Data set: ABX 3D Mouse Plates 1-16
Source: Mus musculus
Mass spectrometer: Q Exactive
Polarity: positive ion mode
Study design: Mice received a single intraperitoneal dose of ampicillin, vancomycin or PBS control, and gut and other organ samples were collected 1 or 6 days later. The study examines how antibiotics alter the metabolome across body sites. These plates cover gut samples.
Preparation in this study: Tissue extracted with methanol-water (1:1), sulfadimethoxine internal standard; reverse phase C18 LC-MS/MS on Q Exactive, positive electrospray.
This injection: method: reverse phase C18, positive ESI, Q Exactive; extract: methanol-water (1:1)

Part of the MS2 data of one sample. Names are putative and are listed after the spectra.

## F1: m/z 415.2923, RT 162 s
strong (>30%): 86.0966 [C5H12N+] 185.1649 [C10H21N2O+]
medium (5-30%): 70.0655 [C4H8N+] 72.0810 [C4H10N+] 203.1393 [C9H19N2O3+] 213.1602 [C11H21N2O2+]
weak (<5%): 87.1000 110.0715 [C5H8N3+] 184.1530
## F2: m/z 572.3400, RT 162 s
strong (>30%): 70.0654 [C4H8N+] 72.0811 [C4H10N+] 84.0447 [C4H6NO+] 86.0965 [C5H12N+] 101.0709 [C4H9N2O+] 183.1126 [C9H15N2O2+] 200.1395 [C9H18N3O2+] 228.1341 [C10H18N3O3+] 356.1939 [C15H26N5O5+]
medium (5-30%): 74.0603 [C3H8NO+] 84.0811 [C5H10N+] 88.0394 [C3H6NO2+] 110.0714 [C5H8N3+] 118.0862 [C5H12NO2+] 129.1021 [C6H13N2O+] 143.1181 [C7H15N2O+] 182.1289 [C9H16N3O+] 187.1435 [C9H19N2O2+] 270.1446 [C12H20N3O4+] 327.2041 [C15H27N4O4+] 345.2132 [C15H29N4O5+] 353.7790
## F3: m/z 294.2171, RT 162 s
strong (>30%): 72.0811 [C4H10N+] 206.1179 [C12H16NO2+ loss of C4H12N2] 294.2173 [C16H28N3O2+ precursor]
medium (5-30%): 107.0491 [C7H7O+ loss of C9H21N3O] 207.1213 223.1450 [C12H19N2O2+ loss of C4H9N] 277.1909 [C16H25N2O2+ loss of NH3]
weak (<5%): 84.0806 149.0598 [C9H9O2+ loss of C7H19N3] 278.1950
## F4: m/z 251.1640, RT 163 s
strong (>30%): 95.0856 [C7H11+ loss of C8H12O3] 107.0856 [C8H11+ loss of C7H12O3] 251.1637 [C15H23O3+ precursor]
medium (5-30%): 67.0546 [C5H7+ loss of C10H16O3] 81.0701 [C6H9+ loss of C9H14O3] 93.0699 [C7H9+ loss of C8H14O3] 99.0802 [C6H11O+ loss of C9H12O2] 105.0697 [C8H9+ loss of C7H14O3] 109.0649 [C7H9O+ loss of C8H14O2] 109.1013 [C8H13+ loss of C7H10O3] 123.1168 [C9H15+ loss of C6H8O3] 133.1013 [C10H13+ loss of C5H10O3] 147.1170 [C11H15+ loss of C4H8O3] 149.0963 [C10H13O+ loss of C5H10O2] 163.1118 [C11H15O+ loss of C4H8O2] 173.1326 [C13H17+ loss of C2H6O3] 175.1118 [C12H15O+ loss of C3H8O2] 191.1433 [C13H19O+ loss of C2H4O2] 193.1220 [C12H17O2+ loss of C3H6O] 205.1590 [C14H21O+ loss of CH2O2] 215.1436 [C15H19O+ loss of 2 H2O] 233.1537 [C15H21O2+ loss of H2O]
## F5: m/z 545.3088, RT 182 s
strong (>30%): 70.0655 [C4H8N+] 72.0812 [C4H10N+] 86.0966 [C5H12N+] 127.0868 [C6H11N2O+] 258.1599 [C15H20N3O+] 286.1552 [C16H20N3O2+]
medium (5-30%): 55.0548 [C4H7+] 84.0445 [C4H6NO+] 84.0808 [C5H10N+] 110.0721 [C5H8N3+] 120.0810 [C8H10N+] 129.1021 [C6H13N2O+] 130.0651 [C9H8N+] 132.0810 [C9H10N+] 155.1185 [C8H15N2O+] 157.1338 [C8H17N2O+] 159.0919 [C10H11N2+] 185.1287 [C9H17N2O2+] 187.0871 [C11H11N2O+] 201.1241 [C9H17N2O3+] 374.6690 399.2391 [C22H31N4O3+ loss of C5H10N2O3]
## F6: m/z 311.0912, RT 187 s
strong (>30%): 247.0757 [C17H11O2+ loss of CH2O2 + H2O] 311.0913 [C18H15O5+ precursor]
medium (5-30%): 210.0678 211.0749 [C14H11O2+ loss of C4H4O3] 228.0482 229.0538 237.0908 [C16H13O2+ loss of C2H2O3] 248.0793 265.0858 [C17H13O3+ loss of CH2O2] 269.0809 [C16H13O4+ loss of C2H2O]
weak (<5%): 70.0654 107.0494 [C7H7O+] 123.0442 145.0649 219.0806 [C16H11O+ loss of C2H4O4] 231.0813 249.0922 293.0802
## F7: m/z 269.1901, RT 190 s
strong (>30%): 269.1903 [C19H25O+ precursor]
medium (5-30%): 145.1016 [C11H13+ loss of C8H12O] 185.1335 [C14H17+ loss of C5H8O] 199.1120 [C14H15O+ loss of C5H10] 211.1488 [C16H19+ loss of C3H6O] 241.1964 251.1800 [C19H23+ loss of H2O]
weak (<5%): 81.0702 [C6H9+ loss of C13H16O] 95.0856 [C7H11+ loss of C12H14O] 105.0698 [C8H9+ loss of C11H16O] 107.0853 [C8H11+ loss of C11H14O] 110.0712 119.0857 [C9H11+ loss of C10H14O] 131.0855 [C10H11+ loss of C9H14O] 155.0852 [C12H11+ loss of C7H14O] 157.1010 [C12H13+ loss of C7H12O] 169.1008 [C13H13+ loss of C6H12O] 171.1171 [C13H15+ loss of C6H10O] 181.1008 [C14H13+ loss of C5H12O] 195.1167 [C15H15+ loss of C4H10O] 213.1642 [C16H21+ loss of C3H4O] 223.1490 [C17H19+ loss of C2H6O]
## F8: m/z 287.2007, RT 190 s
strong (>30%): 269.1895 [C19H25O+ loss of H2O] 287.2007 [C19H27O2+ precursor]
medium (5-30%): 70.0656 86.0965 93.0702 [C7H9+ loss of C12H18O2] 95.0854 [C7H11+ loss of C12H16O2] 100.0759 109.1013 [C8H13+ loss of C11H14O2] 119.0854 [C9H11+ loss of C10H16O2] 131.0853 [C10H11+ loss of C9H16O2] 146.0815 157.1008 [C12H13+ loss of C7H14O2] 158.8489 177.0909 [C11H13O2+ loss of C8H14] 191.1075 [C12H15O2+ loss of C7H12] 239.1806 [C18H23+ loss of CH4O2] 240.1958 241.1962 [C18H25+ loss of CH2O2] 257.1908 [C18H25O+ loss of CH2O]
weak (<5%): 55.0548 [C4H7+] 68.9605
## F9: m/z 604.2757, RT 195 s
strong (>30%): 120.0808 [C8H10N+] 136.0761 [C8H10NO+] 165.1024 [C9H13N2O+]
medium (5-30%): 70.0654 [C4H8N+] 72.0811 [C4H10N+] 84.0446 [C4H6NO+] 86.0966 [C5H12N+] 276.1346 [C14H18N3O3+] 329.1501 [C18H21N2O4+]
weak (<5%): 56.0501 69.0405 121.0844 242.0819 259.1071 [C14H15N2O3+]
## F10: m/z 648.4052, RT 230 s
strong (>30%): 86.0967 [C5H12N+] 648.4067 [C30H55N7NaO7+ precursor]
medium (5-30%): 70.0654 [C4H8N+] 72.0812 [C4H10N+] 120.0798 129.1026 [C6H13N2O+] 140.0681 385.9917 604.3807 630.3930 [C30H53N7NaO6+ loss of H2O]
weak (<5%): 52.9603 84.0447 [C4H6NO+] 108.8798 116.0710 [C5H10NO2+] 393.7562
## F11: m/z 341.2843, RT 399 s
strong (>30%): 213.1642 [C16H21+ loss of C8H16O] 323.2731 [C24H35+ loss of H2O] 341.2826 [C24H37O+ precursor]
medium (5-30%): 57.0340 [C3H5O+] 67.0545 [C5H7+] 81.0701 [C6H9+] 83.0857 [C6H11+] 93.0700 [C7H9+] 95.0857 [C7H11+] 109.1012 [C8H13+] 121.1010 [C9H13+] 135.1169 [C10H15+] 149.1322 [C11H17+ loss of C13H20O] 159.1170 [C12H15+ loss of C12H22O] 161.1323 [C12H17+ loss of C12H20O] 163.1476 [C12H19+ loss of C12H18O] 175.1482 [C13H19+ loss of C11H18O] 185.1328 [C14H17+ loss of C10H20O] 187.1487 [C14H19+ loss of C10H18O] 201.1639 [C15H21+ loss of C9H16O] 227.1799 [C17H23+ loss of C7H14O] 241.1947 [C18H25+ loss of C6H12O]
## F12: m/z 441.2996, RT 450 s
strong (>30%): 151.0755 [C9H11O2+]
medium (5-30%): 81.0699 [C6H9+] 95.0856 [C7H11+] 104.0529 107.0856 [C8H11+] 109.1017 [C8H13+] 119.0857 [C9H11+] 123.1180 135.1166 [C10H15+] 161.1328 [C12H17+] 189.0911 [C12H13O2+] 191.1070 [C12H15O2+] 205.1223 [C13H17O2+] 423.2888 [C28H39O3+ loss of H2O]
weak (<5%): 56.0501 56.0685 77.0522 93.0699 [C7H9+] 104.9558 159.8282 201.1662 407.1016

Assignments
F1 (415.2923): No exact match. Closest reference: leucylvalyllysine, CC(C)CC(N)C(=O)NC(C(=O)NC(CCCCN)C(=O)O)C(C)C ([M+H]+ 359.2653), shifted by +56.0262 (+C3H4O). Formula C20H38N4O5, [M+H]+. The link is tentative.
F2 (572.3400): Ion C25H46N7O8+, likely [M+H]+ of C25H45N7O8; structure open. Estimated probability 0.98.
F3 (294.2171): Composition C16H28N3O2+; not identified further. Estimated probability 1.00.
F4 (251.1640): Composition C15H23O3+; not identified further.
F5 (545.3088): Ion C27H41N6O6+, likely [M+H]+ of C27H40N6O6; structure open.
F6 (311.0912): Ion C18H15O5+, likely [M+H]+ of C18H14O5; structure open. Estimated probability 0.87.
F7 (269.1901): Composition C19H25O+; not identified further.
F8 (287.2007): Formula only (level 4): ion C19H27O2+; adduct uncertain.
F9 (604.2757): Ion C32H38N5O7+, likely [M+H]+ of C32H37N5O7; structure open.
Candidates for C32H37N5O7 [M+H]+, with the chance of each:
- NC(=O)CCC(NC(=O)C(N)Cc1ccccc1)C(=O)NC(Cc1ccc(O)cc1)C(=O)NC(Cc1ccccc1)C(=O)O (in silico) (0.22)
- other (0.78)
F10 (648.4052): Ion C30H55N7NaO7+, likely [M+Na]+ of C30H55N7O7; structure open. Class: Carboxylic acids and derivatives. Another ion of the same compound would help confirm this.
F11 (341.2843): Composition C24H37O+; not identified further.
F12 (441.2996): Composition C28H41O4+; not identified further. Class: Prenol lipids.
